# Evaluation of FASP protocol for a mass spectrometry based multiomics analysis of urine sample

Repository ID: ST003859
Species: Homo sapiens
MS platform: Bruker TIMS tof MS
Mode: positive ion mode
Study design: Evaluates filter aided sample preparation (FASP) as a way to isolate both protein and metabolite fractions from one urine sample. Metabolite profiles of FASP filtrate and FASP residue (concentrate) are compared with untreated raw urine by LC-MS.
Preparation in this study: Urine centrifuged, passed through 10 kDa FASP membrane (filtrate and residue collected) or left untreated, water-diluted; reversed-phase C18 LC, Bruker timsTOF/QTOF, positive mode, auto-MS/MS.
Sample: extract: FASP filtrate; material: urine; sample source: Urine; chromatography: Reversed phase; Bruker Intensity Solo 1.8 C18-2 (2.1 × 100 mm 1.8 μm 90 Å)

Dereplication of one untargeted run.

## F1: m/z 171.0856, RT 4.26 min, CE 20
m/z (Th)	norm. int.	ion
41.027	0.181
42.032	0.101	C2H4N+
43.028	1.000
43.036	0.207
49.955	0.033
55.055	0.203	C4H7+
56.897	0.033
57.033	0.170	C3H5O+
57.044	0.123	C2H5N2+
59.055	0.177
111.040	0.315
123.073	0.033
156.064	0.627
157.058	0.174
Annotation: Composition C6H11N4O2+; not identified further.

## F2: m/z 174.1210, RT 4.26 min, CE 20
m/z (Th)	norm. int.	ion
41.040	0.061	C3H5+
42.034	0.098	C2H4N+
43.018	0.460	C2H3O+
44.049	0.146	C2H6N+
45.033	0.411	C2H5O+
46.037	0.089
53.038	0.061	C4H5+
57.044	1.000	C2H5N2+
69.031	0.147
71.060	0.495	C3H7N2+
72.064	0.106
87.042	0.240
130.062	0.128
174.121	0.208
Annotation: Composition C7H16N3O2+; not identified further.

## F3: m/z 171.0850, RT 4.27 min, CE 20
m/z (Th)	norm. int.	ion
41.038	0.238	C3H5+
43.028	1.000
44.014	0.162	CH2NO+
55.029	0.136	C2H3N2+
56.036	0.411
57.043	0.208	C2H5N2+
58.027	0.249
83.059	0.151	C4H7N2+
83.894	0.034
110.032	0.241
136.932	0.034
139.034	0.181
156.062	0.581
157.067	0.158
Annotation: Composition C6H11N4O2+; not identified further.

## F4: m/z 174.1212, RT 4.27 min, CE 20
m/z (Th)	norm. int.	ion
43.018	0.289	C2H3O+
44.049	0.264	C2H6N+
45.033	0.596	C2H5O+
51.022	0.099	C4H3+
53.038	0.201	C4H5+
53.057	0.060
57.044	0.945	C2H5N2+
71.060	1.000	C3H7N2+
86.059	0.118	C4H8NO+
87.043	0.102	C4H7O2+
102.047	0.061
130.062	0.062	C4H8N3O2+
158.057	0.082
174.121	0.214	precursor
Annotation: Composition C7H16N3O2+; not identified further.

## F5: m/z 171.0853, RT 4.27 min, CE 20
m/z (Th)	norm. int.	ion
43.029	0.771
55.029	0.360	C2H3N2+
56.036	0.283
57.044	0.504	C2H5N2+
58.051	0.267
72.098	0.035
82.065	0.178	C5H8N+
95.017	0.035
98.034	0.035
139.037	0.430
155.053	0.155
156.062	1.000
171.085	0.314
Annotation: Composition C6H11N4O2+; not identified further.

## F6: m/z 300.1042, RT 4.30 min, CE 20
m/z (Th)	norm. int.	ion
42.033	0.084	C2H4N+
43.018	0.095	C2H3O+
45.032	0.086	C2H5O+
57.034	0.105	C3H5O+
59.071	0.097
60.080	0.833	C3H10N+
85.027	1.000	C4H5O2+
129.077	0.152
139.002	0.205
147.041	0.095
184.013	0.083
228.011	0.083	C8H6NO7+
241.030	0.138
300.103	0.483	precursor
Annotation: C13H18NO7+; most likely C13H17NO7 as [M+H]+. No structure assigned.

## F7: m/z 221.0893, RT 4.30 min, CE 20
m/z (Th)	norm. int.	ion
51.022	0.125	C4H3+
53.038	0.098	C4H5+
56.965	0.080
103.054	0.121	C8H7+
104.048	0.141	C7H6N+
117.069	0.125	C9H9+
130.064	1.000	C9H8N+
131.070	0.127
132.043	0.785	C8H6NO+
140.015	0.106
157.074	0.601	C10H9N2+
158.057	0.421
175.084	0.219	C10H11N2O+
175.099	0.117
Annotation: C11H13N2O3+; most likely C11H12N2O3 as [M+H]+. No structure assigned.
Chance of each structure for C11H12N2O3 [M+H]+: Oxindolylalanine, NC(CC1C(=O)Nc2ccccc21)C(=O)O, p=0.39; 2-amino-3-(3-hydroxyindol-3-yl)propanoic acid, NC(CC1(O)C=Nc2ccccc21)C(=O)O, p=0.05; 2-(3-amino-2-oxo-3,4-dihydro-1H-quinolin-4-yl)acetic acid, NC1C(=O)Nc2ccccc2C1CC(=O)O, p=0.04; NC1CC2(O)C(O)c3ccccc3N2C1=O (in silico), p=0.03; other, p=0.49

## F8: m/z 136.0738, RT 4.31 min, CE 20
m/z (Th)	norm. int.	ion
42.989	0.073
56.049	0.323	C3H6N+
63.021	0.290	C5H3+
81.910	0.073
91.053	1.000	C7H7+
98.967	0.073
119.045	0.234
Annotation: Composition C8H10NO+; not identified further.

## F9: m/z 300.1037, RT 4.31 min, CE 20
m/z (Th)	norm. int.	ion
45.056	0.107
56.049	0.091	C3H6N+
58.065	0.289	C3H8N+
60.080	1.000	C3H10N+
85.028	0.891	C4H5O2+
122.057	0.122
127.093	0.112
139.001	0.308
169.095	0.103
224.021	0.095
228.108	0.099
241.032	0.238	C10H9O7+
242.114	0.099
300.104	0.816	precursor
Annotation: C13H18NO7+; most likely C13H17NO7 as [M+H]+. No structure assigned.

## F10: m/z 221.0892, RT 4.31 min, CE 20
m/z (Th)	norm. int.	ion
43.017	0.189	C2H3O+
44.050	0.404	C2H6N+
53.037	0.486	C4H5+
55.018	0.164	C3H3O+
103.052	0.156	C8H7+
104.048	0.210	C7H6N+
128.048	0.286	C9H6N+
130.062	0.744
132.043	0.663	C8H6NO+
157.073	0.611
158.058	1.000	C10H8NO+
175.084	0.363	C10H11N2O+
176.089	0.422
203.082	0.279	C11H11N2O2+
Annotation: C11H13N2O3+; most likely C11H12N2O3 as [M+H]+. No structure assigned. Likely class: Indoles and derivatives.
Chance of each structure for C11H12N2O3 [M+H]+: Oxindolylalanine, NC(CC1C(=O)Nc2ccccc21)C(=O)O, p=0.39; 2-amino-3-(3-hydroxyindol-3-yl)propanoic acid, NC(CC1(O)C=Nc2ccccc21)C(=O)O, p=0.05; 2-(3-amino-2-oxo-3,4-dihydro-1H-quinolin-4-yl)acetic acid, NC1C(=O)Nc2ccccc2C1CC(=O)O, p=0.04; NC1CC2(O)C(O)c3ccccc3N2C1=O (in silico), p=0.03; other, p=0.49

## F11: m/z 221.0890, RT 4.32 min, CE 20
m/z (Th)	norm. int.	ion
44.049	0.182	C2H6N+
53.038	0.119	C4H5+
55.018	0.098	C3H3O+
84.047	0.130
86.035	0.119
98.910	0.182
104.049	0.232	C7H6N+
130.063	0.986	C9H8N+
131.067	0.182
132.043	0.829	C8H6NO+
157.073	0.334
158.059	1.000	C10H8NO+
175.084	0.457	C10H11N2O+
203.080	0.100	C11H11N2O2+
Annotation: C11H13N2O3+; most likely C11H12N2O3 as [M+H]+. No structure assigned.
Chance of each structure for C11H12N2O3 [M+H]+: Oxindolylalanine, NC(CC1C(=O)Nc2ccccc21)C(=O)O, p=0.39; 2-amino-3-(3-hydroxyindol-3-yl)propanoic acid, NC(CC1(O)C=Nc2ccccc21)C(=O)O, p=0.05; 2-(3-amino-2-oxo-3,4-dihydro-1H-quinolin-4-yl)acetic acid, NC1C(=O)Nc2ccccc2C1CC(=O)O, p=0.04; NC1CC2(O)C(O)c3ccccc3N2C1=O (in silico), p=0.03; other, p=0.49

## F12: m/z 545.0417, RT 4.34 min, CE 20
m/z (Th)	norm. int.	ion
123.044	0.485	C7H7O2+
132.041	0.307	C6H7NNaO+
171.087	0.356	C9H12N2Na+
185.091	0.574
204.061	1.000	C9H11NNaO3+
205.065	0.317
212.144	0.416
214.959	0.465
222.098	0.564
284.015	0.812
285.017	0.752
295.018	0.376
300.982	0.366
385.132	0.525
Annotation: Composition C18H22N2NaO12S2+; not identified further. Another ion of the same compound would help confirm this.

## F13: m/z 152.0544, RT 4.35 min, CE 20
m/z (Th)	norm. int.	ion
109.049	1.000	C3H9O4+
110.036	0.241
117.860	0.167
Annotation: Composition C4H10NO5+; not identified further.

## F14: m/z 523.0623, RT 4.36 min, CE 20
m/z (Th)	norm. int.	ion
119.047	0.118	C8H7O+
136.073	0.494
137.078	0.139
165.053	0.161	C9H9O3+
166.055	0.064
182.078	1.000	C9H12NO3+
184.015	0.060
199.003	0.049
202.998	0.059
216.030	0.560
218.088	0.061
262.034	0.443
263.037	0.089
264.029	0.114
Annotation: Composition C18H23N2O12S2+; not identified further.
Chance of each structure for C9H11NO6S [2M+H]+: tyrosine O-sulfate, NC(Cc1ccc(OS(=O)(=O)O)cc1)C(=O)O, p=0.30; other, p=0.70

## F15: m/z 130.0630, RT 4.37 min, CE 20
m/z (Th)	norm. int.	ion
50.013	0.112
51.023	1.000	C4H3+
53.038	0.383	C4H5+
56.049	0.078
56.065	0.023
56.964	0.107
63.091	0.023
77.038	0.102	C6H5+
93.993	0.023
102.043	0.089
130.063	0.857	precursor
Annotation: Composition C9H8N+; not identified further.

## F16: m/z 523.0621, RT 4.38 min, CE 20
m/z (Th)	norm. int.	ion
95.049	0.106	C6H7O+
119.048	0.089	C8H7O+
123.042	0.154	C7H7O2+
136.073	1.000	C8H10NO+
137.077	0.088
147.042	0.085	C9H7O2+
165.052	0.478
182.079	0.712	C9H12NO3+
200.004	0.070
216.029	0.661
245.016	0.062
262.035	0.706
263.041	0.069
330.170	0.070
Annotation: Composition C18H23N2O12S2+; not identified further.

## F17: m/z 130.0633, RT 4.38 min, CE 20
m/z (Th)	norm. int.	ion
50.014	0.183
51.023	1.000	C4H3+
52.026	0.188
53.038	0.353	C4H5+
56.057	0.104
59.006	0.128
62.014	0.115
67.017	0.157
77.039	0.107	C6H5+
77.879	0.023
102.044	0.102
103.054	0.256	C8H7+
128.048	0.050
130.063	0.770	precursor
Annotation: Composition C9H8N+; not identified further. May be an in-source fragment of F11.

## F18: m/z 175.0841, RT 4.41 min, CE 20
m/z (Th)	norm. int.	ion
42.034	0.325	C2H4N+
51.023	0.262	C4H3+
53.038	0.699	C4H5+
55.053	0.182	C4H7+
57.044	1.000	C2H5N2+
71.060	0.290	C3H7N2+
104.048	0.276	C7H6N+
130.063	0.990	C9H8N+
132.043	0.427	C8H6NO+
148.048	0.192
158.059	0.818	C10H8NO+
158.074	0.196
159.064	0.185
175.086	0.224	precursor
Annotation: Ion formula probably C10H11N2O+.

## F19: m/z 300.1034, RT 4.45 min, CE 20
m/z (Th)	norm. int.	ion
43.017	0.053	C2H3O+
44.049	0.169	C2H6N+
45.033	0.113	C2H5O+
55.017	0.054	C3H3O+
57.033	0.240	C3H5O+
60.080	0.819	C3H10N+
85.027	1.000	C4H5O2+
120.079	0.051	C8H10N+
139.000	0.179
144.098	0.220
168.034	0.057
195.038	0.051
241.031	0.138	C10H9O7+
300.103	0.492	precursor
Annotation: C13H18NO7+; most likely C13H17NO7 as [M+H]+. No structure assigned.

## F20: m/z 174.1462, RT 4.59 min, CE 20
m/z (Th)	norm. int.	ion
43.054	0.053	C3H7+
44.050	0.171	C2H6N+
55.054	0.037
58.065	0.650	C3H8N+
59.072	0.204
60.080	1.000	C3H10N+
69.032	0.077	C4H5O+
132.045	0.077
174.147	0.074	precursor
Annotation: Composition C9H20NO2+; not identified further.

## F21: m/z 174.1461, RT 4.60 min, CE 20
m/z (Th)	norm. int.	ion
41.038	0.112
44.049	0.545	C2H6N+
45.058	0.150
46.064	0.110
53.038	0.126	C4H5+
58.064	1.000	C3H8N+
59.073	0.327
60.080	0.677	C3H10N+
61.084	0.144
69.069	0.236	C5H9+
73.064	0.100	C4H9O+
128.070	0.140
160.061	0.118
174.146	0.120	precursor
Annotation: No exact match. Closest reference: Valine betaine, CC(C)C(C(=O)[O-])[N+](C)(C)C ([M+H]+ 160.1332), shifted by +14.0157 (+CH2). Formula C9H19NO2, [M+H]+. The link is tentative.

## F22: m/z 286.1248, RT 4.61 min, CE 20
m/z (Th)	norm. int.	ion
41.039	0.065
57.032	0.218	C3H5O+
58.065	0.068
60.080	0.216	C3H10N+
69.034	0.091
79.017	0.083	C5H3O+
85.027	1.000	C4H5O2+
125.021	0.366	C6H5O3+
143.032	0.065
144.101	0.080	C7H14NO2+
209.042	0.917	C10H9O5+
210.046	0.068
227.053	0.154	C10H11O6+
286.124	0.474	precursor
Annotation: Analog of CAR 6:1;O2; mass difference -4.0313, -H4. That gives C13H19NO6 ([M+H]+). Treat the relationship as a lead only.

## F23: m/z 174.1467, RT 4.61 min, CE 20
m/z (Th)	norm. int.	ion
41.038	0.127
43.043	0.076
43.054	0.148	C3H7+
44.049	0.320	C2H6N+
45.045	0.073
45.057	0.132
57.057	0.103
58.064	0.817	C3H8N+
59.072	0.242
60.080	1.000	C3H10N+
69.069	0.188	C5H9+
72.937	0.079
84.078	0.080
174.146	0.135
Annotation: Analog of Valine betaine (CC(C)C(C(=O)[O-])[N+](C)(C)C); mass difference +14.0157, +CH2. Ion C9H20NO2+, neutral C9H19NO2. The formula is firmer than the structure.

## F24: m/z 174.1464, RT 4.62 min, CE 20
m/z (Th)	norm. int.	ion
41.039	0.055
42.033	0.045
43.018	0.024
44.049	0.166	C2H6N+
45.033	0.128	C2H5O+
45.057	0.038
55.053	0.029	C4H7+
57.032	0.058	C3H5O+
58.064	0.380	C3H8N+
59.072	0.359
60.080	1.000	C3H10N+
61.084	0.037
69.070	0.127	C5H9+
174.146	0.126
Annotation: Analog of Valine betaine (CC(C)C(C(=O)[O-])[N+](C)(C)C); mass difference +14.0157, +CH2. Likely C9H19NO2, observed as [M+H]+. The scaffold is a hypothesis.

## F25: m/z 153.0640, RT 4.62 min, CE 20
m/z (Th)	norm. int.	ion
40.017	0.198	C2H2N+
42.033	1.000	C2H4N+
44.012	0.234	CH2NO+
51.023	0.198	C4H3+
52.025	0.230
53.015	0.210	C2HN2+
53.039	0.337	C4H5+
55.054	0.322	C4H7+
60.985	0.262
65.037	0.222	C5H5+
78.033	0.278	C5H4N+
85.075	0.214
136.039	0.325	C7H6NO2+
153.063	0.750	precursor
Annotation: Ion formula probably C7H9N2O2+.

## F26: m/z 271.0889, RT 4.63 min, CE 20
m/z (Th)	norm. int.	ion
41.038	0.084	C3H5+
43.017	0.199	C2H3O+
45.032	0.079	C2H5O+
55.017	0.201	C3H3O+
57.033	0.300	C3H5O+
61.028	0.067	C2H5O2+
69.034	0.098	C4H5O+
70.065	0.132	C4H8N+
71.012	0.064	C3H3O2+
73.026	0.081	C3H5O2+
94.027	0.088	C5H4NO+
122.022	0.788	C6H4NO2+
139.048	1.000	C6H7N2O2+
140.031	0.148
Annotation: C11H15N2O6+; most likely C11H14N2O6 as [M+H]+. No structure assigned.

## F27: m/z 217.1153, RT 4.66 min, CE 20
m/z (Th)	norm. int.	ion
43.017	0.101	C2H3O+
51.022	0.026
56.012	0.026
56.942	0.042
65.044	0.040
70.064	1.000	C4H8N+
71.067	0.046
72.080	0.030
83.048	0.026
85.028	0.026
112.074	0.124	C6H10NO+
115.085	0.079	C5H11N2O+
116.070	0.026
176.098	0.027
Annotation: Composition C9H17N2O4+; not identified further.

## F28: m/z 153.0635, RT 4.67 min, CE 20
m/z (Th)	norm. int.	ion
42.033	0.257	C2H4N+
44.013	0.066	CH2NO+
51.022	0.152	C4H3+
53.038	0.074	C4H5+
55.053	0.093	C4H7+
66.033	0.062	C4H4N+
67.041	0.077
70.029	0.050	C3H4NO+
78.033	0.117	C5H4N+
108.043	0.216	C6H6NO+
110.059	0.086	C6H8NO+
122.023	0.067	C6H4NO2+
126.053	0.075	C6H8NO2+
153.064	1.000	precursor
Annotation: Composition C7H9N2O2+; not identified further.

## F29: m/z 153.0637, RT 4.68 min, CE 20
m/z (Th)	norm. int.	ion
41.038	0.051	C3H5+
42.033	0.075	C2H4N+
44.013	0.078	CH2NO+
51.022	0.111	C4H3+
53.038	0.105	C4H5+
55.054	0.047	C4H7+
65.037	0.058	C5H5+
67.041	0.040
70.028	0.105	C3H4NO+
80.048	0.033	C5H6N+
108.043	0.066	C6H6NO+
110.058	0.185	C6H8NO+
122.021	0.048	C6H4NO2+
153.064	1.000	precursor
Annotation: Composition C7H9N2O2+; not identified further.

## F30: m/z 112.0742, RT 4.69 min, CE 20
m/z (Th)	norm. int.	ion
41.038	0.109	C3H5+
43.017	0.190	C2H3O+
43.053	0.303	C3H7+
51.045	0.033
70.004	0.044
70.065	1.000	C4H8N+
86.012	0.033
Annotation: Composition C6H10NO+; not identified further. May be an in-source fragment.

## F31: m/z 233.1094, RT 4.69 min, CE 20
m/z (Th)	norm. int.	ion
43.017	0.665	C2H3O+
43.054	0.140	C3H7+
44.049	0.387	C2H6N+
45.020	0.125
46.027	0.325	CH4NO+
55.053	1.000	C4H7+
59.049	0.147	C3H7O+
60.079	0.147	C3H10N+
70.028	0.390	C3H4NO+
72.080	0.663	C4H10N+
142.085	0.162	C7H12NO2+
143.070	0.135	C7H11O3+
152.083	0.125
187.104	0.147
Annotation: C9H17N2O5+; most likely C9H16N2O5 as [M+H]+. No structure assigned.

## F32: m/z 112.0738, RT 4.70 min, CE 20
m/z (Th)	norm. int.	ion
43.018	0.412	C2H3O+
43.055	0.243	C3H7+
53.002	0.313	C3HO+
69.043	0.193
69.989	0.086
70.065	1.000	C4H8N+
70.072	0.136
88.113	0.037
90.890	0.037
91.054	0.037
Annotation: Composition C6H10NO+; not identified further. May be an in-source fragment.

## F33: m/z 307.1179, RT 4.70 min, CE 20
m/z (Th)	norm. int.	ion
42.033	0.223	C2H4N+
43.017	0.205	C2H3O+
58.064	0.120	C3H8N+
81.044	0.107	C4H5N2+
83.047	0.159
85.027	0.201	C4H5O2+
113.028	0.130
122.070	0.679	C6H8N3+
144.046	0.832
153.064	0.215	C7H9N2O2+
155.069	0.115
164.080	1.000	C8H10N3O+
185.078	0.250
244.151	0.613
Annotation: C14H19N4O2S+; most likely C14H19N4O2S as [M]+. No structure assigned.
Chance of each structure for C14H19N4O2S [M]+: CC(=O)Nc1nc(C)ncc1C[n+]1csc(CCO)c1C (in silico), p=0.13; CC(=O)OCCc1sc[n+](Cc2cnc(C)nc2N)c1C, p=0.08; other, p=0.79
